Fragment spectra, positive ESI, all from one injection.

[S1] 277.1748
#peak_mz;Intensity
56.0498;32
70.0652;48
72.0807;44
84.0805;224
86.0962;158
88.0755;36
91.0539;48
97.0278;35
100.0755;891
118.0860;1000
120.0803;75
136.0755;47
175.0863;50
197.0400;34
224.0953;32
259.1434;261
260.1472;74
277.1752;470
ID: Composition C12H25N2O5+; not identified further. (p = 1.00). Elutes at 0.7 min.

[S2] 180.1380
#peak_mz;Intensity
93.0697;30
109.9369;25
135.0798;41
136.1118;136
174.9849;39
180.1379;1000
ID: Composition C11H18NO+; not identified further. May be an in-source fragment. (p = 0.99). Elutes at 1.0 min.

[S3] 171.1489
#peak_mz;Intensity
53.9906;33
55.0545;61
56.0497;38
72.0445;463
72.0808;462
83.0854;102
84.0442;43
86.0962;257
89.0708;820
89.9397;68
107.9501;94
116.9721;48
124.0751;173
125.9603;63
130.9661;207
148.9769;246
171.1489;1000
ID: Likely formula C9H18N2O ([M+H]+, ion C9H19N2O+). (p = 0.96). Elutes at 0.7 min.

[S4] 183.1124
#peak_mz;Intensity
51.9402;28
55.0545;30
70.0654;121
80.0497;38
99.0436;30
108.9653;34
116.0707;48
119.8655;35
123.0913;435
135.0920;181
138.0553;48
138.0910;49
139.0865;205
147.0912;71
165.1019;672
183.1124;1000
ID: Composition C9H15N2O2+; not identified further. (p = 0.99). Elutes at 0.8 min.

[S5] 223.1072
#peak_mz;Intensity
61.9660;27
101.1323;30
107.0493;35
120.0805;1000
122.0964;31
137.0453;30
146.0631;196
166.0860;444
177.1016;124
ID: [M+H]+ of C11H14N2O3: Glycyl-phenylalanine, NCC(=O)NC(Cc1ccccc1)C(=O)O, or an isomer much like it. Class: Carboxylic acids and derivatives. (p = 0.92). Elutes at 0.8 min.
Ranked candidates for C11H14N2O3 [M+H]+: 0.92 Glycyl-phenylalanine, NCC(=O)NC(Cc1ccccc1)C(=O)O; 0.08 not listed

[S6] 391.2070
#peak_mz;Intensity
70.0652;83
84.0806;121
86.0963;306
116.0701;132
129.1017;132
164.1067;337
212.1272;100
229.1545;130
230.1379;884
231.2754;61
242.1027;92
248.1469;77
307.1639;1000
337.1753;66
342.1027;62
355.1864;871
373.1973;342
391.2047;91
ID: Likely formula C17H30N2O8 ([M+H]+, ion C17H31N2O8+). Class: Carboxylic acids and derivatives. (p = 0.96). Elutes at 0.9 min.
Ranked candidates for C17H30N2O8 [M+H]+: 0.15 CC(C)CC(NCC(=O)C(O)C(O)C(O)CO)C(=O)N1CCCC1C(=O)O (in silico); 0.85 not listed

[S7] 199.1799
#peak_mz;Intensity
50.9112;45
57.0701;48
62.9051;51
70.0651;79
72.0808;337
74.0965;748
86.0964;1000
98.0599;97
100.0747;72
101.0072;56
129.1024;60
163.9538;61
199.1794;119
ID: Composition C11H23N2O+; not identified further. (p = 0.94). Elutes at 0.7 min.

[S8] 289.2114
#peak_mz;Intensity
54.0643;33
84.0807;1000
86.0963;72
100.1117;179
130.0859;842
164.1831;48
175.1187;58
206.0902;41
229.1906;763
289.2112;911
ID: Likely formula C14H28N2O4 ([M+H]+, ion C14H29N2O4+). (p = 0.96). Elutes at 1.0 min.

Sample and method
Organism: Mus musculus
MS platform: Q Exactive
Study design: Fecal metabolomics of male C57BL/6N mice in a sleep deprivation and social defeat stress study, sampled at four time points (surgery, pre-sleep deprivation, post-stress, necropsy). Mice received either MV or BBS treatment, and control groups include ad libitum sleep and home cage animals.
Time: necropsy
Sleep: sleep deprivation
Strain: C57BL/6N
Extract: methanol-water (1:1)
Material: stool
Method: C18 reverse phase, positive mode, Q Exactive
Latitude and longitude as deposited: 42.06 N, 87.67 W
Treatment: BBS (control)
Study: ONR Primary - Stool
